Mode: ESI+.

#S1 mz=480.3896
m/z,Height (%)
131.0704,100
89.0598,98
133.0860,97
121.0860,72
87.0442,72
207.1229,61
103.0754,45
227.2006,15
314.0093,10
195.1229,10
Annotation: Likely formula C25H50O7 ([M+NH4]+, ion C25H54NO7+). Retention time: 11.3 min.
Peaks:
  227.2006: C14H27O2+
  207.1229: C9H19O5+
  195.1229: C8H19O5+
  131.0704: C6H11O3+
  121.0860: C5H13O3+
  103.0754: C5H11O2+
  87.0442: C4H7O2+

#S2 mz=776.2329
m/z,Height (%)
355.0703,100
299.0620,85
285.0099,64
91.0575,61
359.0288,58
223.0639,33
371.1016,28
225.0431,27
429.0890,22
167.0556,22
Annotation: No annotation. Retention time: 12.5 min.

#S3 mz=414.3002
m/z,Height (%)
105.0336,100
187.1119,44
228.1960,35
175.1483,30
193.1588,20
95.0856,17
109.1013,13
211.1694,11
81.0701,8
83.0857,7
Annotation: Ion formula C26H40NO3+; adduct and structure open. Retention time: 11.4 min.
Peaks:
  228.1960: C13H26NO2+
  211.1694: C13H23O2+
  193.1588: C13H21O+
  187.1119: C13H15O+
  175.1483: C13H19+
  109.1013: C8H13+
  105.0336: C7H5O+
  95.0856: C7H11+
  83.0857: C6H11+
  81.0701: C6H9+

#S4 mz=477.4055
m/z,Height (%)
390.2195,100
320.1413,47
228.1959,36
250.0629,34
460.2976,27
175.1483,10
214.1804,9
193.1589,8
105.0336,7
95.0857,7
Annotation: No annotation. Retention time: 11.1 min.

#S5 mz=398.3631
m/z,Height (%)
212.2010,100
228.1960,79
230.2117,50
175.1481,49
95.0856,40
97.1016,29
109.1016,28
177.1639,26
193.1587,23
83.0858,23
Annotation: Best ion formula, uncertain: C24H48NO3+. Retention time: 11.4 min.
Peaks:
  230.2117: C13H28NO2+
  228.1960: C13H26NO2+
  212.2010: C13H26NO+
  193.1587: C13H21O+
  177.1639: C13H21+
  175.1481: C13H19+
  109.1016: C8H13+
  97.1016: C7H13+
  95.0856: C7H11+
  83.0858: C6H11+

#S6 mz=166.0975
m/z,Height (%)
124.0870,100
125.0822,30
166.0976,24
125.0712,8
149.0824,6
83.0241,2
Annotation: Likely formula C8H11N3O ([M+H]+, ion C8H12N3O+). Likely class: Organonitrogen compounds. Retention time: 11.9 min.
Chance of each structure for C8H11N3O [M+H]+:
  N-(2,5-dimethylpyrimidin-4-yl)acetamide, CC(=O)Nc1nc(C)ncc1C (in silico) 8%
  N-(2,6-dimethylpyrimidin-4-yl)acetamide, CC(=O)Nc1cc(C)nc(C)n1 (in silico) 6%
  N-(4,6-dimethylpyrimidin-2-yl)acetamide, CC(=O)Nc1nc(C)cc(C)n1 6%
  none of these 80%
Peaks:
  166.0976: precursor
  125.0712: C6H9N2O+ loss of C2H3N
  124.0870: C6H10N3+ loss of C2H2O

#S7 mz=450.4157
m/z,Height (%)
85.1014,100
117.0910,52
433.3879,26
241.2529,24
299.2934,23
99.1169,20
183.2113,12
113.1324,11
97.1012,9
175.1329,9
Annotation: Likely formula C25H52O5 ([M+NH4]+, ion C25H56NO5+). Likely class: Organooxygen compounds. Retention time: 12.0 min.
Chance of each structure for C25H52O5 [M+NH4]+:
  CCCCCCCCCCCCCOCC(C)OCC(C)OCC(C)OCC(C)O (in silico) 17%
  CC(C)CCCCCCCCCCOCC(C)OCC(C)OCC(C)OCC(C)O (in silico) 3%
  none of these 80%
Peaks:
  433.3879: C25H53O5+ loss of NH3
  241.2529: C16H33O+
  183.2113: C13H27+
  175.1329: C9H19O3+
  117.0910: C6H13O2+
  113.1324: C8H17+
  99.1169: C7H15+
  97.1012: C7H13+
  85.1014: C6H13+

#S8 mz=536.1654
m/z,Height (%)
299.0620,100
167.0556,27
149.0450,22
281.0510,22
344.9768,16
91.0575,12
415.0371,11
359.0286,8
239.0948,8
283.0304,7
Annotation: Unassigned. Retention time: 11.3 min.

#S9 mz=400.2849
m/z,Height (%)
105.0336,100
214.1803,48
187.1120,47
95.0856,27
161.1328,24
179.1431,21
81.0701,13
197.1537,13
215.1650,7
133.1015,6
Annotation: Ion formula C25H38NO3+; adduct and structure open. Retention time: 11.1 min.
Peaks:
  215.1650: C12H23O3+
  214.1803: C12H24NO2+
  197.1537: C12H21O2+
  187.1120: C13H15O+
  179.1431: C12H19O+
  161.1328: C12H17+
  105.0336: C7H5O+
  95.0856: C7H11+
  81.0701: C6H9+

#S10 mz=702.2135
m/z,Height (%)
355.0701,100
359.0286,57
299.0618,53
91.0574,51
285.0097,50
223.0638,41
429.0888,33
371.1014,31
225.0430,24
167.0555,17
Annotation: No confident match or formula. Retention time: 11.8 min.

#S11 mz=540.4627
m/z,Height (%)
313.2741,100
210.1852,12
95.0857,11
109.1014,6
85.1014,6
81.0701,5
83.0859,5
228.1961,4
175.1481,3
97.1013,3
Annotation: Best ion formula, uncertain: C32H62NO5+. Retention time: 12.7 min.
Peaks:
  313.2741: C19H37O3+
  210.1852: C13H24NO+
  109.1014: C8H13+
  95.0857: C7H11+
  85.1014: C6H13+
  83.0859: C6H11+
  81.0701: C6H9+

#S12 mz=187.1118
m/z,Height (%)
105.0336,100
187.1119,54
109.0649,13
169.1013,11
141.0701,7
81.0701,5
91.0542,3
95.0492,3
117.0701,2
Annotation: Ion formula C13H15O+; adduct and structure open. Retention time: 11.1 min.
Peaks:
  187.1119: precursor
  169.1013: C13H13+ loss of H2O
  141.0701: C11H9+ loss of C2H6O
  109.0649: C7H9O+ loss of C6H6
  105.0336: C7H5O+ loss of C6H10
  81.0701: C6H9+

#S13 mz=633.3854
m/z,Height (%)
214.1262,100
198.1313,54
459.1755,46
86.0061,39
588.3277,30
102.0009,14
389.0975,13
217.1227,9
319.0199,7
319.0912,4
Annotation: Unassigned. Retention time: 11.7 min.

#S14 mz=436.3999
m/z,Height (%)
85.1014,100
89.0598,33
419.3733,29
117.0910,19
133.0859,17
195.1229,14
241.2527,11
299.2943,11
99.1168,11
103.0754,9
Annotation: Likely formula C24H50O5 ([M+NH4]+, ion C24H54NO5+). Retention time: 11.7 min.
Chance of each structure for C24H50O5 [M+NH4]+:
  CCCCCCCCCCCCCOCC(C)OCC(C)OCC(C)OCCO (in silico) 7%
  CCCCCCCCCCCCCOCC(C)OCC(C)OCCOCCOC (in silico) 6%
  none of these 87%
Peaks:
  419.3733: C24H51O5+ loss of NH3
  195.1229: C8H19O5+
  117.0910: C6H13O2+
  103.0754: C5H11O2+
  99.1168: C7H15+
  85.1014: C6H13+

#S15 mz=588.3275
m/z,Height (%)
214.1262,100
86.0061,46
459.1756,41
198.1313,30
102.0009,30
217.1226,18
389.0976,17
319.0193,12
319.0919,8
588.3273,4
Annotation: Unknown. Retention time: 11.7 min.

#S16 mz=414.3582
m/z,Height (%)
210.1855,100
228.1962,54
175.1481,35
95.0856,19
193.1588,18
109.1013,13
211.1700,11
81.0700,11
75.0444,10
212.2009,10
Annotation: Best ion formula, uncertain: C24H48NO4+. Retention time: 11.0 min.
Peaks:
  228.1962: C13H26NO2+
  212.2009: C13H26NO+
  211.1700: C13H23O2+
  210.1855: C13H24NO+
  193.1588: C13H21O+
  175.1481: C13H19+
  109.1013: C8H13+
  95.0856: C7H11+
  81.0700: C6H9+
  75.0444: C3H7O2+

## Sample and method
Source given for the study: Ocean Environmental Samples
MS platform: Q Exactive
Method: Q Exactive LC-MS
Project: 220420 PlumesBlooms EnvMetabOrbi
Tags: Ocean
